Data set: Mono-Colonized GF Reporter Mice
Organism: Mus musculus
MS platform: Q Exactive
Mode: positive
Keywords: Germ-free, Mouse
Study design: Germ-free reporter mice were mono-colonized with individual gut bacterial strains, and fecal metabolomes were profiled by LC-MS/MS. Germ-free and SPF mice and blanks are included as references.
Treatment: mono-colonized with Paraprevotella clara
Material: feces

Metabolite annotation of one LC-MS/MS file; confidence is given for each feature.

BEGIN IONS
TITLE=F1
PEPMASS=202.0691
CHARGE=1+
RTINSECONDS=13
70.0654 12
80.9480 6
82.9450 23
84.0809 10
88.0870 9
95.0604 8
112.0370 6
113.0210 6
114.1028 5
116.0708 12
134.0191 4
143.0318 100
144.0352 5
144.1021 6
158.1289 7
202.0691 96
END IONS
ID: Main product ions: 143.0318 C4H8NaO4+, 70.0654 C4H8N+. C6H13NNaO5+; most likely C6H13NO5 as [M+Na]+. No structure assigned. Likely class: Organooxygen compounds. Estimated probability 0.98.

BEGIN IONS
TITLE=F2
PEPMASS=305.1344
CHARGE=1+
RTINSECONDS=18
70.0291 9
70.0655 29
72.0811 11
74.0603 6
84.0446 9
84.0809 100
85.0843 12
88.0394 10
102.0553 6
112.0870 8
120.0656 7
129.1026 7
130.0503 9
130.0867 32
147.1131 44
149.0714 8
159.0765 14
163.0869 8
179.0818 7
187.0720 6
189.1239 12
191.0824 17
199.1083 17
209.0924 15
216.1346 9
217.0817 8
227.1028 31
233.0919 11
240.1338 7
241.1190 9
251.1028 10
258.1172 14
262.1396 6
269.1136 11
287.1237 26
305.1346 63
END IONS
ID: Peaks explained: 147.1131 C6H15N2O2+, 84.0809 C5H10N+. C12H21N2O7+; most likely C12H20N2O7 as [M+H]+. No structure assigned. Likely class: Carboxylic acids and derivatives. Estimated probability 0.77.
Structure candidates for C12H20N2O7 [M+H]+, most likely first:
  0.12 CC(=O)NC(CCCCNC(CC(=O)O)C(=O)O)C(=O)O
  0.88 other

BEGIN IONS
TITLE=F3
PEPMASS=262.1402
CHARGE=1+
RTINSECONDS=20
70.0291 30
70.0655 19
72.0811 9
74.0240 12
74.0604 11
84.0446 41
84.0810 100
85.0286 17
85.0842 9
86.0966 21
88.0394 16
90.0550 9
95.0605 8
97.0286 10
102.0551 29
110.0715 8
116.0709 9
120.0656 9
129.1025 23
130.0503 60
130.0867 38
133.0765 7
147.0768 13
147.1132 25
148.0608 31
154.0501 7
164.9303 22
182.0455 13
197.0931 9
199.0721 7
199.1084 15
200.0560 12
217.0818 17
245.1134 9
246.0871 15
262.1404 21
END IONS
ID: Assigned ions: 148.0608 C5H10NO4+, 130.0867 C6H12NO2+, 130.0503 C5H8NO3+, 84.0810 C5H10N+, 84.0446 C4H6NO+, 70.0291 C3H4NO+. C10H20N3O5+; most likely C10H19N3O5 as [M+H]+. No structure assigned. Estimated probability 0.99.

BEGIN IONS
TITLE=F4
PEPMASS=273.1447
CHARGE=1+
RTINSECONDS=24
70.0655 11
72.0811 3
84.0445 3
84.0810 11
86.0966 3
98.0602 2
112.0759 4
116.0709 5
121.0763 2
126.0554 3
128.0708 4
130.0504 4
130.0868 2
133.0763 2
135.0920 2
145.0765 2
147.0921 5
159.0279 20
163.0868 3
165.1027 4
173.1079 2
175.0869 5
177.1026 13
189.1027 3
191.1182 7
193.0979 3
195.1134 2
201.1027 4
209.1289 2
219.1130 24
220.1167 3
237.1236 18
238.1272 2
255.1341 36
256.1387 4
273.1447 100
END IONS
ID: Peaks explained: 255.1341 C12H19N2O4+, 237.1236 C12H17N2O3+, 219.1130 C12H15N2O2+, 177.1026 C10H13N2O+. C12H21N2O5+; most likely C12H20N2O5 as [M+H]+. No structure assigned. Likely class: Diazines. Estimated probability 0.98.
Structure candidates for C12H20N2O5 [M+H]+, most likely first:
  0.06 4-[5-(3,4-dihydroxybutyl)pyrazin-2-yl]butane-1,2,3-triol, OCC(O)CCc1cnc(CC(O)C(O)CO)cn1
  0.05 1-[6-(4-hydroxybutyl)pyrazin-2-yl]butane-1,2,3,4-tetrol, OCCCCc1cncc(C(O)C(O)C(O)CO)n1
  0.89 other

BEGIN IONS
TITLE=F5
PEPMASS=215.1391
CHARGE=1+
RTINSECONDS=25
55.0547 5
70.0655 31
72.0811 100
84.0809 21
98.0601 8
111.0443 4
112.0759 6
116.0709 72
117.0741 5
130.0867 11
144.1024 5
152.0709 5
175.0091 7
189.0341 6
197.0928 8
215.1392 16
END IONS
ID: [M+H]+ of C10H18N2O3. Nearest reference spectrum Valylproline, CC(C)C(N)C(=O)N1CCCC1C(=O)O; the fit is partial, so an isomer is as likely. Belongs to Carboxylic acids and derivatives.

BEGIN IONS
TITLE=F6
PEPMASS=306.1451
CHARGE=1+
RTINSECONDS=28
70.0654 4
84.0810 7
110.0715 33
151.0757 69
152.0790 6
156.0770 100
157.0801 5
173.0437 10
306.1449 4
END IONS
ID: Fragment formulas: 156.0770 C6H10N3O2+, 151.0757 C9H11O2+, 110.0715 C5H8N3+, 84.0810 C5H10N+, 70.0654 C4H8N+. C15H20N3O4+; most likely C15H19N3O4 as [M+H]+. No structure assigned. Likely class: Carboxylic acids and derivatives. Estimated probability 0.95.
Structure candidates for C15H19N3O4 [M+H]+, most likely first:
  0.16 COc1cc(C(C)NC(Cc2cnc[nH]2)C(=O)O)ccc1O (in silico)
  0.84 other

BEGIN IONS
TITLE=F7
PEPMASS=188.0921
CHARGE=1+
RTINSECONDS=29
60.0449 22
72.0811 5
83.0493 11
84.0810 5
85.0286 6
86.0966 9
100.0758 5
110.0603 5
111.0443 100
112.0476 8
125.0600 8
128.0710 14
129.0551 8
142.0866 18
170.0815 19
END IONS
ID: The ion is C8H14NO4+. Estimated probability 0.99.

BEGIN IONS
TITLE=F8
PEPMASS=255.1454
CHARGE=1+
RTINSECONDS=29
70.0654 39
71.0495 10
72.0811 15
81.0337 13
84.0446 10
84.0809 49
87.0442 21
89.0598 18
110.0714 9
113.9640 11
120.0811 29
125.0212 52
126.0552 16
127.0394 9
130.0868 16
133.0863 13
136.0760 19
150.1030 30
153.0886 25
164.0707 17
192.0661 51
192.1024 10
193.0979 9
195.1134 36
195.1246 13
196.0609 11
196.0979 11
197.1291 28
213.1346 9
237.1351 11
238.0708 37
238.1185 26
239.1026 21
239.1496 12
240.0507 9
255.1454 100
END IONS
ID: C11H19N4O3+; most likely C11H18N4O3 as [M+H]+. No structure assigned. Likely class: Carboxylic acids and derivatives. Estimated probability 0.94.
Structure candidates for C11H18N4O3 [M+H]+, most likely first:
  0.11 CC(=O)NC(CCCNc1ncc(C)[nH]1)C(=O)O (in silico)
  0.89 other

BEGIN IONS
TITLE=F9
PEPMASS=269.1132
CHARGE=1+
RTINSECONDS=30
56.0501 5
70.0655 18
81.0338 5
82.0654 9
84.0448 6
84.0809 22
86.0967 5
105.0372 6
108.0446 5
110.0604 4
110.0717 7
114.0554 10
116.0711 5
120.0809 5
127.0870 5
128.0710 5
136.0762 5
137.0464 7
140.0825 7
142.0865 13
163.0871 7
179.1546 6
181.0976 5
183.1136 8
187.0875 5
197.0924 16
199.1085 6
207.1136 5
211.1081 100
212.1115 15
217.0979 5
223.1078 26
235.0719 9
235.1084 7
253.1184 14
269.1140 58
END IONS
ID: C12H17N2O5+; most likely C12H16N2O5 as [M+H]+. No structure assigned. Likely class: Carboxylic acids and derivatives. Estimated probability 0.82.

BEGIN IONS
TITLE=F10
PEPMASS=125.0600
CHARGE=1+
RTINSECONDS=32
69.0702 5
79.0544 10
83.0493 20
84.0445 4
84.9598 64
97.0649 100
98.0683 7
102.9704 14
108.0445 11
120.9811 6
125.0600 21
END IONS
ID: The ion is C7H9O2+. Estimated probability 0.94.

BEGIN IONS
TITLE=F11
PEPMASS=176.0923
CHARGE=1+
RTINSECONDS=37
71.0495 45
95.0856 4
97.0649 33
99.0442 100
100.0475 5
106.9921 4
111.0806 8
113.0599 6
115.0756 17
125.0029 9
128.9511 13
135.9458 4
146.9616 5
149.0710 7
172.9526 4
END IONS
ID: C7H14NO4+; most likely C7H10O4 as [M+NH4]+. No structure assigned. Estimated probability 0.98.

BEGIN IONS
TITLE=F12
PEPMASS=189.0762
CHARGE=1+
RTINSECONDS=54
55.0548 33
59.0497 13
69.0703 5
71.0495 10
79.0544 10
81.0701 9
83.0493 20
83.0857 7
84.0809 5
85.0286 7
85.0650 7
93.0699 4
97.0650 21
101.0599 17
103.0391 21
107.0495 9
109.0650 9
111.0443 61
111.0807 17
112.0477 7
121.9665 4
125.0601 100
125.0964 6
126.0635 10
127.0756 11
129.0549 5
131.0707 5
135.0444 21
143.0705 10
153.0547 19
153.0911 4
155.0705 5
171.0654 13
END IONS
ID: The ion is C8H13O5+. Estimated probability 0.96.
